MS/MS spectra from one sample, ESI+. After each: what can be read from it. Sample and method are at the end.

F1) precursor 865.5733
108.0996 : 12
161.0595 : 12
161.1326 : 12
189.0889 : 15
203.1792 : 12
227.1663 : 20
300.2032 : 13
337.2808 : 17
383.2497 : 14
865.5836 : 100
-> Not annotated. Retention time: 12.5 min.

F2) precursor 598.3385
107.0489 : 33 "C7H7O+"
149.0949 : 45 "C10H13O+"
171.1155 : 10 "C13H15+"
225.1266 : 11 "C16H17O+"
249.1635 : 13 "C19H21+"
267.1738 : 52 "C19H23O+"
277.1569 : 21 "C20H21O+"
295.1678 : 100 "C20H23O2+"
296.1717 : 13
313.1775 : 17 "C20H25O3+"
-> Likely formula C34H44O8 ([M+NH4]+, ion C34H48NO8+). Likely class: Prenol lipids. Confidence 0.96. Retention time: 10.6 min.

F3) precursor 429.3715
137.1323 : 17 "C10H17+"
149.1314 : 14
191.1799 : 11
205.1939 : 45 "C15H25+"
233.1889 : 16 "C16H25O+ (loss of C13H24O)"
385.3458 : 100 "C27H45O+ (loss of C2H4O)"
386.3460 : 17
411.3621 : 51 "C29H47O+ (loss of H2O)"
412.3617 : 11
429.3696 : 39 "C29H49O2+ precursor"
-> Composition C29H49O2+; not identified further. Confidence 1.00. Retention time: 13.6 min.

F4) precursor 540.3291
107.0483 : 14 "C7H7O+"
149.0953 : 11 "C10H13O+"
209.1306 : 7 "C16H17+"
237.1258 : 17 "C17H17O+"
251.1777 : 11 "C19H23+"
269.1897 : 14 "C19H25O+"
279.1739 : 100 "C20H23O+"
280.1755 : 14
297.1838 : 25 "C20H25O2+"
523.3050 : 7 "C32H43O6+ (loss of NH3)"
-> Likely formula C32H42O6 ([M+NH4]+, ion C32H46NO6+). Likely class: Prenol lipids. Confidence 0.98. Retention time: 10.8 min.

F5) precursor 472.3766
163.1468 : 11 "C12H19+"
243.1726 : 51 "C17H23O+"
255.1731 : 19 "C18H23O+"
293.2255 : 12
335.2721 : 22
351.2682 : 31
421.3442 : 42
437.3394 : 100 "C30H45O2+ (loss of H2O + NH3)"
438.3438 : 19
455.3501 : 21 "C30H47O3+ (loss of NH3)"
-> Likely formula C30H46O3 ([M+NH4]+, ion C30H50NO3+). Confidence 0.96. Retention time: 12.3 min.

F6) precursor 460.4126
177.1630 : 19 "C13H21+"
191.1790 : 18 "C14H23+"
203.1778 : 22 "C15H23+"
217.1945 : 39 "C16H25+"
367.3342 : 35 "C27H43+ (loss of C3H11NO2)"
385.3439 : 21 "C27H45O+ (loss of C3H9NO)"
407.3660 : 45 "C30H47+ (loss of 2 H2O + NH3)"
425.3767 : 81 "C30H49O+ (loss of H2O + NH3)"
443.3877 : 100 "C30H51O2+ (loss of NH3)"
444.3898 : 19
-> Composition C30H54NO2+; not identified further. Confidence 1.00. Retention time: 13.4 min.

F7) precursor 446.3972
163.1467 : 17 "C12H19+"
191.1783 : 21 "C14H23+"
203.1793 : 17 "C15H23+"
207.1730 : 8 "C14H23O+"
221.1887 : 12 "C15H25O+"
411.3607 : 99 "C29H47O+ (loss of H2O + NH3)"
412.3629 : 19
429.3722 : 100 "C29H49O2+ (loss of NH3)"
430.3759 : 16
446.3977 : 9 "C29H52NO2+ precursor"
-> Composition C29H52NO2+; not identified further. Confidence 1.00. Retention time: 12.4 min.

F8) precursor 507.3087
107.0486 : 11 "C7H7O+"
177.1265 : 43 "C12H17O+"
255.1361 : 12 "C17H19O2+"
267.1734 : 28 "C19H23O+"
277.1588 : 13 "C20H21O+"
285.1839 : 15 "C19H25O2+"
295.1680 : 83 "C20H23O2+"
313.1786 : 100 "C20H25O3+ (loss of C12H18O2)"
314.1825 : 10
489.2982 : 10 "C32H41O4+ (loss of H2O)"
-> Composition C32H43O5+; not identified further. Confidence 0.91. Retention time: 12.1 min.

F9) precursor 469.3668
123.1181 : 15
133.1006 : 28
135.1165 : 33 "C10H15+"
149.1325 : 11
187.1485 : 10
311.2363 : 12 "C22H31O+ (loss of C9H18O2)"
329.2473 : 100 "C22H33O2+ (loss of C9H16O)"
330.2501 : 15
451.3569 : 37 "C31H47O2+ (loss of H2O)"
469.3665 : 69 "C31H49O3+ precursor"
-> Composition C31H49O3+; not identified further. Confidence 1.00. Retention time: 13.2 min.

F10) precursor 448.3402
109.1016 : 4 "C8H13+"
137.1317 : 5 "C10H17+"
339.3247 : 5 "C22H43O2+ (loss of C5H3NO2)"
413.3046 : 100 "C27H41O3+ (loss of H2O + NH3)"
413.3578 : 17
414.3080 : 23
414.3623 : 4
431.3141 : 11 "C27H43O4+ (loss of NH3)"
448.3428 : 5 "C27H46NO4+ precursor"
-> Best ion formula, uncertain: C27H46NO4+. Confidence 0.80. Retention time: 10.5 min.

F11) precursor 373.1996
123.0434 : 6 "C7H7O2+"
189.1271 : 9 "C13H17O+ (loss of C9H12O4)"
199.1114 : 14 "C14H15O+ (loss of C8H14O4)"
217.1217 : 39 "C14H17O2+ (loss of C8H12O3)"
253.1210 : 7 "C17H17O2+ (loss of C5H12O3)"
267.1721 : 8 "C19H23O+ (loss of C3H6O4)"
295.1682 : 44 "C20H23O2+ (loss of C2H6O3)"
313.1782 : 100 "C20H25O3+ (loss of C2H4O2)"
314.1826 : 15
355.1880 : 7 "C22H27O4+ (loss of H2O)"
-> Composition C22H29O5+; not identified further. Confidence 1.00. Retention time: 12.0 min.

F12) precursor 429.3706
149.1317 : 35
175.1465 : 18 "C13H19+"
177.1622 : 51 "C13H21+"
189.1640 : 20
193.1597 : 22
203.1788 : 37 "C15H23+"
217.1938 : 54 "C16H25+"
393.3525 : 24
411.3601 : 100 "C29H47O+ (loss of H2O)"
429.3698 : 51 "C29H49O2+ precursor"
-> Likely formula C29H48O2 ([M+H]+, ion C29H49O2+). Confidence 0.93. Retention time: 11.8 min.

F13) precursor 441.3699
137.1326 : 6 "C10H17+"
167.1064 : 48 "C10H15O2+"
191.1772 : 6 "C14H23+"
205.1960 : 8
313.2882 : 9 "C23H37+ (loss of C7H12O2)"
405.3513 : 36 "C30H45+ (loss of 2 H2O)"
406.3523 : 9
423.3617 : 30 "C30H47O+ (loss of H2O)"
424.3619 : 8
441.3712 : 100 "C30H49O2+ precursor"
-> Composition C30H49O2+; not identified further. Confidence 0.99. Retention time: 10.3 min.

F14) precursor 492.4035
125.0956 : 13 "C8H13O+"
143.1068 : 23 "C8H15O2+"
273.2570 : 30 "C20H33+"
315.2679 : 16 "C22H35O+ (loss of C8H19NO3)"
333.2768 : 100 "C22H37O2+ (loss of C8H17NO2)"
334.2811 : 14
457.3665 : 93 "C30H49O3+ (loss of H2O + NH3)"
458.3718 : 18
475.3753 : 13 "C30H51O4+ (loss of NH3)"
492.4019 : 21 "C30H54NO4+ precursor"
-> Composition C30H54NO4+; not identified further. Confidence 0.99. Retention time: 10.5 min.

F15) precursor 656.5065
121.1007 : 15
227.1280 : 23 "C15H17NO+•"
229.1423 : 19 "C12H21O4+"
273.1851 : 38 "C18H25O2+"
291.1944 : 19 "C18H27O3+"
307.1918 : 15 "C21H25NO+•"
313.2726 : 100 "C19H37O3+"
347.2244 : 15 "C24H29NO+•"
365.2310 : 29
603.4592 : 40 "C37H63O6+ (loss of 2 H2O + NH3)"
-> Composition C37H70NO8+; not identified further. Confidence 0.98. Retention time: 13.1 min.

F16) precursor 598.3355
107.0483 : 21 "C7H7O+"
149.0959 : 17 "C10H13O+"
225.1262 : 14 "C16H17O+"
249.1633 : 15 "C19H21+"
267.1741 : 43 "C19H23O+"
277.1573 : 39 "C20H21O+"
295.1677 : 100 "C20H23O2+"
313.1774 : 38 "C20H25O3+"
337.1789 : 19 "C22H25O3+"
355.1894 : 20 "C22H27O4+"
-> Likely formula C34H44O8 ([M+NH4]+, ion C34H48NO8+). Likely class: Prenol lipids. Confidence 0.99. Retention time: 11.4 min.

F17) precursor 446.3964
95.0849 : 5 "C7H11+"
189.1603 : 4
191.1790 : 10 "C14H23+"
203.1767 : 7
207.1744 : 3
393.3511 : 5 "C29H45+ (loss of 2 H2O + NH3)"
411.3607 : 49 "C29H47O+ (loss of H2O + NH3)"
412.3659 : 7
429.3694 : 100 "C29H49O2+ (loss of NH3)"
430.3752 : 18
-> Composition C29H52NO2+; not identified further. Confidence 1.00. Retention time: 12.0 min.

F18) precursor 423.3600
95.0849 : 6 "C7H11+"
109.0997 : 6 "C8H13+"
137.1319 : 5 "C10H17+"
151.1479 : 5 "C11H19+"
159.1163 : 7 "C12H15+"
191.1781 : 9 "C14H23+"
271.2084 : 5
285.2196 : 16 "C20H29O+ (loss of C10H18)"
405.3520 : 9 "C30H45+ (loss of H2O)"
423.3615 : 100 "C30H47O+ precursor"
-> Composition C30H47O+; not identified further. Confidence 1.00. Retention time: 13.4 min.

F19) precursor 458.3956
109.0993 : 16
177.1631 : 18 "C13H21+"
191.1792 : 27 "C14H23+"
203.1792 : 24 "C15H23+"
423.3594 : 100 "C30H47O+ (loss of H2O + NH3)"
424.3655 : 27
439.3524 : 19
440.3620 : 19 "C30H48O2+•"
441.3701 : 96 "C30H49O2+ (loss of NH3)"
442.3726 : 19
-> Likely formula C30H48O2 ([M+NH4]+, ion C30H52NO2+). Confidence 0.97. Retention time: 13.0 min.

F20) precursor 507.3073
107.0484 : 35 "C7H7O+"
177.1270 : 90 "C12H17O+"
267.1740 : 34 "C19H23O+"
277.1572 : 16 "C20H21O+"
283.1669 : 12 "C19H23O2+"
285.1865 : 16
295.1672 : 100 "C20H23O2+"
313.1786 : 83 "C20H25O3+ (loss of C12H18O2)"
489.2990 : 19 "C32H41O4+ (loss of H2O)"
507.3093 : 15 "C32H43O5+ precursor"
-> Composition C32H43O5+; not identified further. Confidence 0.91. Retention time: 10.7 min.

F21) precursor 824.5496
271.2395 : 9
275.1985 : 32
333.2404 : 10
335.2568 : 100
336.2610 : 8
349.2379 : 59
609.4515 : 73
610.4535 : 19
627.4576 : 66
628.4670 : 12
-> No confident match or formula. Retention time: 10.5 min.

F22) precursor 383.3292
121.0998 : 16
149.1330 : 16
161.1315 : 37
163.1461 : 20
175.1476 : 39 "C13H19+"
189.1631 : 18 "C14H21+ (loss of C13H22O)"
191.1788 : 63 "C14H23+ (loss of C13H20O)"
203.1796 : 17 "C15H23+ (loss of C12H20O)"
365.3193 : 24 "C27H41+ (loss of H2O)"
383.3296 : 100 "C27H43O+ precursor"
-> Composition C27H43O+; not identified further. Confidence 0.99. Retention time: 11.6 min.

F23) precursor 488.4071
149.1318 : 15
161.1314 : 14
189.1658 : 13
191.1780 : 45 "C14H23+"
203.1771 : 21 "C15H23+"
453.3707 : 100 "C31H49O2+ (loss of H2O + NH3)"
453.4236 : 12
454.3747 : 13
471.3455 : 33
471.3806 : 22 "C31H51O3+ (loss of NH3)"
-> Likely formula C31H50O3 ([M+NH4]+, ion C31H54NO3+). Confidence 0.95. Retention time: 13.7 min.

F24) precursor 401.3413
149.1313 : 16
161.1319 : 18
163.1467 : 25 "C12H19+"
175.1478 : 20 "C13H19+"
189.1631 : 20 "C14H21+"
191.1787 : 32 "C14H23+"
193.1571 : 20 "C13H21O+"
207.1723 : 40 "C14H23O+ (loss of C13H22O)"
383.3294 : 74 "C27H43O+ (loss of H2O)"
401.3394 : 100 "C27H45O2+ precursor"
-> Likely formula C27H44O2 ([M+H]+, ion C27H45O2+). Confidence 0.80. Retention time: 12.7 min.
Chance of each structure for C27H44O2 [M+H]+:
- CC1(C)C(O)CCC2(C)C1CCC1(C)C2CCC2C1(C)CCC1(C)CCC3OC321 (10%)
- CC12CCC(=O)C1C1CCC3C4(C)CCC(O)C(C)(C)C4CCC3(C)C1(C)CC2 (9%)
- none of these (81%)

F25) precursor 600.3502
151.1113 : 21 "C10H15O+"
225.1266 : 11 "C16H17O+"
249.1631 : 13 "C19H21+"
253.1227 : 11
267.1734 : 39 "C19H23O+"
277.1571 : 37 "C20H21O+"
295.1685 : 100 "C20H23O2+"
313.1777 : 32 "C20H25O3+"
337.1769 : 20 "C22H25O3+"
355.1868 : 22 "C22H27O4+"
-> Likely formula C34H46O8 ([M+NH4]+, ion C34H50NO8+). Likely class: Prenol lipids. Confidence 0.98. Retention time: 12.1 min.

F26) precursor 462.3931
109.1011 : 7 "C8H13+"
205.1936 : 13 "C15H25+"
219.2081 : 7 "C16H27+"
385.3441 : 36 "C27H45O+ (loss of C2H7NO2)"
399.3627 : 7
427.3562 : 43 "C29H47O2+ (loss of H2O + NH3)"
428.3587 : 9
445.3675 : 100 "C29H49O3+ (loss of NH3)"
446.3683 : 23
462.3913 : 11 "C29H52NO3+ precursor"
-> Likely formula C29H48O3 ([M+NH4]+, ion C29H52NO3+). Confidence 0.98. Retention time: 13.4 min.

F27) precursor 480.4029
95.0839 : 50 "C7H11+"
123.1161 : 41 "C9H15+"
137.1312 : 100 "C10H17+"
205.1948 : 100 "C15H25+"
273.2568 : 80 "C20H33+"
385.3452 : 90 "C27H45O+ (loss of C2H9NO3)"
411.3595 : 52
429.3739 : 67
463.3745 : 72 "C29H51O4+ (loss of NH3)"
480.4034 : 81 "C29H54NO4+ precursor"
-> Composition C29H54NO4+; not identified further. Confidence 1.00. Retention time: 13.4 min.

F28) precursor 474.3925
177.1622 : 9 "C13H21+"
189.1649 : 22
191.1801 : 18
203.1806 : 16
217.1937 : 18 "C16H25+"
421.3466 : 36 "C30H45O+ (loss of 2 H2O + NH3)"
439.3560 : 100 "C30H47O2+ (loss of H2O + NH3)"
440.3619 : 16
457.3608 : 26
474.3925 : 28 "C30H52NO3+ precursor"
-> Likely formula C30H48O3 ([M+NH4]+, ion C30H52NO3+). Confidence 0.95. Retention time: 11.9 min.

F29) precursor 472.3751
109.0999 : 3
159.1158 : 2
187.1491 : 2
245.1870 : 3
419.3303 : 13 "C30H43O+ (loss of 2 H2O + NH3)"
420.3322 : 3
437.3394 : 100 "C30H45O2+ (loss of H2O + NH3)"
438.3436 : 18
455.3487 : 13 "C30H47O3+ (loss of NH3)"
472.3793 : 8 "C30H50NO3+ precursor"
-> Likely formula C30H46O3 ([M+NH4]+, ion C30H50NO3+). Confidence 0.91. Retention time: 11.6 min.

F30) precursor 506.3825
151.1107 : 33 "C10H15O+"
205.1943 : 21 "C15H25+"
219.2091 : 12 "C16H27+"
427.3559 : 19 "C29H47O2+ (loss of CH5NO3)"
429.3356 : 39 "C28H45O3+ (loss of C2H7NO2)"
445.3648 : 20 "C29H49O3+ (loss of CH3NO2)"
471.3453 : 31 "C30H47O4+ (loss of H2O + NH3)"
489.3557 : 100 "C30H49O5+ (loss of NH3)"
490.3615 : 22
506.3867 : 16 "C30H52NO5+ precursor"
-> Composition C30H52NO5+; not identified further. Confidence 1.00. Retention time: 11.1 min.

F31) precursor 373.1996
123.0799 : 6 "C8H11O+"
199.1115 : 9 "C14H15O+ (loss of C8H14O4)"
217.1217 : 34 "C14H17O2+ (loss of C8H12O3)"
225.1258 : 6 "C16H17O+ (loss of C6H12O4)"
253.1201 : 5 "C17H17O2+ (loss of C5H12O3)"
267.1728 : 10 "C19H23O+ (loss of C3H6O4)"
295.1689 : 43 "C20H23O2+ (loss of C2H6O3)"
313.1794 : 100 "C20H25O3+ (loss of C2H4O2)"
314.1809 : 16
355.1898 : 10 "C22H27O4+ (loss of H2O)"
-> Composition C22H29O5+; not identified further. Confidence 1.00. Retention time: 10.2 min.

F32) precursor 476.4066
109.1004 : 11 "C8H13+"
121.1004 : 11
175.1460 : 11 "C13H19+"
191.1783 : 25 "C14H23+"
229.1928 : 12 "C17H25+"
247.2038 : 18 "C17H27O+"
425.3756 : 37
441.3710 : 100 "C30H49O2+ (loss of H2O + NH3)"
442.3744 : 21
459.3793 : 11 "C30H51O3+ (loss of NH3)"
-> Composition C30H54NO3+; not identified further. Confidence 1.00. Retention time: 12.4 min.

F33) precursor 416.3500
109.1022 : 8
135.1162 : 7 "C10H15+"
177.1621 : 46 "C13H21+"
189.1626 : 12 "C14H21+"
203.1438 : 7
203.1786 : 14 "C15H23+"
381.3151 : 84 "C27H41O+ (loss of H2O + NH3)"
382.3146 : 19
399.3244 : 100 "C27H43O2+ (loss of NH3)"
400.3288 : 17
-> Composition C27H46NO2+; not identified further. Confidence 1.00. Retention time: 10.2 min.

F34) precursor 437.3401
137.1317 : 4 "C10H17+"
151.1465 : 7 "C11H19+"
205.1595 : 10
217.1570 : 45 "C15H21O+"
218.1642 : 5 "C15H22O+•"
285.1819 : 5 "C19H25O2+ (loss of C11H20)"
323.2689 : 4
419.3296 : 7 "C30H43O+ (loss of H2O)"
421.3091 : 5 "C29H41O2+ (loss of CH4)"
437.3408 : 100 "C30H45O2+ precursor"
-> Composition C30H45O2+; not identified further. Confidence 0.97. Retention time: 11.1 min.

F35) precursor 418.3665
149.1326 : 9
177.1637 : 15 "C13H21+"
179.1434 : 9
203.1767 : 14
217.1929 : 25 "C16H25+"
365.3174 : 12 "C27H41+ (loss of 2 H2O + NH3)"
383.3310 : 83 "C27H43O+ (loss of H2O + NH3)"
384.3343 : 12
401.3391 : 100 "C27H45O2+ (loss of NH3)"
402.3411 : 12
-> Composition C27H48NO2+; not identified further. Confidence 1.00. Retention time: 10.4 min.

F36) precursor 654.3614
107.0501 : 13
133.0643 : 17 "C9H9O+"
175.1105 : 16 "C12H15O+"
251.1418 : 8 "C18H19O+"
265.1582 : 22 "C19H21O+"
275.1405 : 9 "C20H19O+"
283.1673 : 13 "C19H23O2+"
293.1531 : 42 "C20H21O2+"
311.1628 : 100 "C20H23O3+"
312.1649 : 11
-> Likely formula C37H48O9 ([M+NH4]+, ion C37H52NO9+). Likely class: Prenol lipids. Confidence 0.97. Retention time: 11.2 min.

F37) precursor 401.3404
161.1311 : 29
163.1476 : 33 "C12H19+"
175.1480 : 40 "C13H19+"
189.1628 : 44 "C14H21+"
191.1786 : 57 "C14H23+"
193.1567 : 27 "C13H21O+"
203.1781 : 23 "C15H23+ (loss of C12H22O2)"
207.1737 : 100 "C14H23O+ (loss of C13H22O)"
383.3298 : 94 "C27H43O+ (loss of H2O)"
401.3401 : 72 "C27H45O2+ precursor"
-> Likely formula C27H44O2 ([M+H]+, ion C27H45O2+). Confidence 0.81. Retention time: 11.7 min.
Chance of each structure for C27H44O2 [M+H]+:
- CC1(C)C(O)CCC2(C)C1CCC1(C)C2CCC2C1(C)CCC1(C)CCC3OC321 (10%)
- CC12CCC(=O)C1C1CCC3C4(C)CCC(O)C(C)(C)C4CCC3(C)C1(C)CC2 (9%)
- none of these (81%)

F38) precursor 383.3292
119.0837 : 11
149.1311 : 14
161.1316 : 27
163.1477 : 21 "C12H19+"
175.1468 : 28 "C13H19+"
189.1641 : 12
191.1790 : 28 "C14H23+ (loss of C13H20O)"
203.1790 : 15 "C15H23+ (loss of C12H20O)"
365.3171 : 20 "C27H41+ (loss of H2O)"
383.3289 : 100 "C27H43O+ precursor"
-> Composition C27H43O+; not identified further. Confidence 0.99. Retention time: 12.7 min.

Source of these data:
Organism: Euphorbia lathyris
MS platform: Maxis II q-TOF
Preparation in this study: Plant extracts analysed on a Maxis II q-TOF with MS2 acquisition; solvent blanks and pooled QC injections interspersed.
Study: Various plant parts
